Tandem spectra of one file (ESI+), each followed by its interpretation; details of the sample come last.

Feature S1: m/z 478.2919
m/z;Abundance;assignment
184.073;1.000;C5H15NO4P+
337.274;0.251;
195.001;0.249;
104.105;0.203;
124.999;0.098;C2H6O4P+
306.280;0.088;
338.282;0.080;C17H41NO3P+ loss of C6H4O4
91.054;0.061;C7H7+
357.148;0.054;
299.260;0.052;
121.099;0.045;
Annotation: Composition C23H45NO7P+; not identified further. Likely class: Glycerophospholipids. It comes off at 6.2 min.

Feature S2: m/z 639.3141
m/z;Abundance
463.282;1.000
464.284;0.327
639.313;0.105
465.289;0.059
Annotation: C34H48NaO10+; most likely C34H48O10 as [M+Na]+. No structure assigned. It comes off at 6.4 min.

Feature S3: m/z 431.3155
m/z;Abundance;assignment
253.195;1.000;C19H25+ loss of C8H18O4
271.205;0.948;C19H27O+ loss of C8H16O3
157.100;0.305;C12H13+
272.208;0.263;
159.116;0.243;C12H15+
254.198;0.177;
413.304;0.164;C27H41O3+ loss of H2O
147.116;0.131;C11H15+
175.111;0.126;C12H15O+
133.101;0.119;C10H13+
145.100;0.117;C11H13+
109.101;0.080;C8H13+
171.117;0.079;C13H15+
121.101;0.069;C9H13+
355.265;0.067;
211.147;0.061;C16H19+
113.058;0.060;C6H9O2+
158.103;0.057;
107.083;0.052;
197.131;0.050;C15H17+
213.163;0.036;
431.311;0.036;C27H43O4+ (precursor)
414.308;0.036;
173.133;0.036;
135.116;0.035;
225.163;0.035;
177.125;0.033;
185.134;0.032;
85.065;0.032;
131.082;0.029;
105.070;0.028;
356.265;0.027;
117.070;0.026;
395.295;0.024;
239.178;0.024;
119.085;0.023;
Annotation: Composition C27H43O4+; not identified further. Likely class: Steroids and steroid derivatives. It comes off at 6.7 min.

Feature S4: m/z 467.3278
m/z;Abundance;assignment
188.070;1.000;C11H10NO2+
159.090;0.319;C10H11N2+
146.059;0.279;C9H8NO+
205.097;0.168;C11H13N2O2+
189.073;0.158;
132.079;0.104;C9H10N+
160.094;0.097;
130.062;0.061;
185.133;0.048;
118.065;0.047;C8H8N+
142.065;0.038;C10H8N+
465.240;0.034;
Annotation: FA 18:2 amide of tryptophan, C29H42N2O3, [M+H]+ (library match). Class: N-acyl amide. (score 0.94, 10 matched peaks). It comes off at 7.7 min.

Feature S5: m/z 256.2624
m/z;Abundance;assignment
256.262;1.000;C16H34NO+ (precursor)
102.090;0.121;C5H12NO+ loss of C11H22
83.085;0.084;C6H11+ loss of C10H23NO
229.050;0.078;
81.070;0.074;C6H9+ loss of C10H25NO
88.075;0.067;C4H10NO+ loss of C12H24
107.085;0.061;C8H11+ loss of C8H23NO
69.070;0.058;C5H9+ loss of C11H25NO
97.063;0.055;
205.049;0.046;
149.130;0.045;
79.054;0.038;C6H7+ loss of C10H27NO
116.106;0.037;C6H14NO+ loss of C10H20
Annotation: C16H34NO+; most likely C16H33NO as [M+H]+. No structure assigned. Likely class: Fatty Acyls. It comes off at 7.7 min.
Chance of each structure for C16H33NO [M+H]+: 25% Palmitamide, CCCCCCCCCCCCCCCC(N)=O; 75% something else

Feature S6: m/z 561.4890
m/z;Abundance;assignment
263.236;1.000;C18H31O+
245.225;0.983;C18H29+
561.486;0.949;C36H65O4+ (precursor)
97.100;0.659;C7H13+
133.100;0.616;C10H13+
161.133;0.602;
109.101;0.582;C8H13+
123.116;0.519;C9H15+
147.117;0.510;C11H15+
83.085;0.469;C6H11+
149.132;0.460;C11H17+
175.148;0.437;C13H19+
111.116;0.368;C8H15+
165.126;0.351;C11H17O+
121.101;0.348;C9H13+
543.478;0.337;C36H63O3+ loss of H2O
246.229;0.335;
137.131;0.327;C10H17+
95.085;0.321;C7H11+
119.086;0.285;
163.148;0.283;C12H19+
189.164;0.277;C14H21+
135.117;0.274;C10H15+
151.149;0.258;
81.070;0.255;C6H9+
264.239;0.252;
193.157;0.248;C13H21O+
151.110;0.247;C10H15O+
179.142;0.236;C12H19O+
207.172;0.224;C14H23O+
107.086;0.222;C8H11+
93.069;0.200;C7H9+
165.164;0.187;
559.514;0.173;
125.132;0.163;C9H17+
123.080;0.155;C8H11O+
Annotation: Composition C36H65O4+; not identified further. Likely class: Fatty Acyls. It comes off at 7.9 min.

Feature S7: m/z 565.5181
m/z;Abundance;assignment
265.252;1.000;C18H33O+
247.242;0.565;C18H31+
135.117;0.471;C10H15+
149.132;0.279;C11H17+
163.148;0.256;
121.100;0.243;C9H13+
111.117;0.230;C8H15+
97.101;0.210;C7H13+
177.163;0.198;C13H21+
95.085;0.195;C7H11+
109.100;0.191;C8H13+
266.255;0.190;
153.126;0.183;C10H17O+
529.501;0.151;
167.143;0.149;C11H19O+
191.179;0.141;C14H23+
125.095;0.133;C8H13O+
248.246;0.121;
81.070;0.111;C6H9+
181.158;0.108;C12H21O+
283.265;0.104;
69.070;0.092;C5H9+
123.115;0.084;
107.085;0.078;C8H11+
171.136;0.078;C10H19O2+
195.176;0.075;
209.188;0.074;C14H25O+
151.147;0.073;C11H19+
139.112;0.069;C9H15O+
83.088;0.067;
93.069;0.064;C7H9+
267.262;0.064;
150.134;0.057;
185.152;0.056;C11H21O2+
136.120;0.054;
165.164;0.054;
Annotation: Composition C36H69O4+; not identified further. Likely class: Fatty Acyls. It comes off at 8.4 min.

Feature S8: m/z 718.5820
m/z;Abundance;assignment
538.518;1.000;C34H68NO3+ loss of C6H12O6
556.530;0.791;C34H70NO4+ loss of C6H10O5
539.525;0.417;
557.532;0.293;
284.292;0.219;C18H38NO+
520.505;0.192;C34H66NO2+ loss of C6H14O7
184.072;0.163;C9H12O4+•
300.288;0.163;C18H38NO2+
282.281;0.160;
264.266;0.138;C18H34N+
256.264;0.121;
540.534;0.112;C34H70NO3+ loss of C6H10O6
266.282;0.110;C18H36N+
521.510;0.091;
285.297;0.083;
265.250;0.077;C18H33O+
184.888;0.074;
318.295;0.072;
302.302;0.072;C18H40NO2+
558.542;0.068;C34H72NO4+ loss of C6H8O5
536.502;0.059;C34H66NO3+ loss of C6H14O6
200.953;0.057;
433.225;0.055;
226.950;0.053;
301.297;0.053;
378.822;0.052;
283.283;0.046;
252.869;0.045;
434.245;0.041;
216.922;0.039;
539.409;0.039;
Annotation: C40H80NO9+; most likely C40H79NO9 as [M+H]+. No structure assigned. Likely class: Fatty Acyls. It comes off at 9.4 min.

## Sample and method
Sample origin: Mus musculus
Mass spectrometer: maXis
Material: feces
Extract: 50% methanol
Sex: male
Health: unhealthy (Salmonella infected)
Treatment: Salmonella infection
Time: day 11
Method: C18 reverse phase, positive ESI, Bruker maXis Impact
Dataset: SEED - Mouse Fecal Samples
Accession: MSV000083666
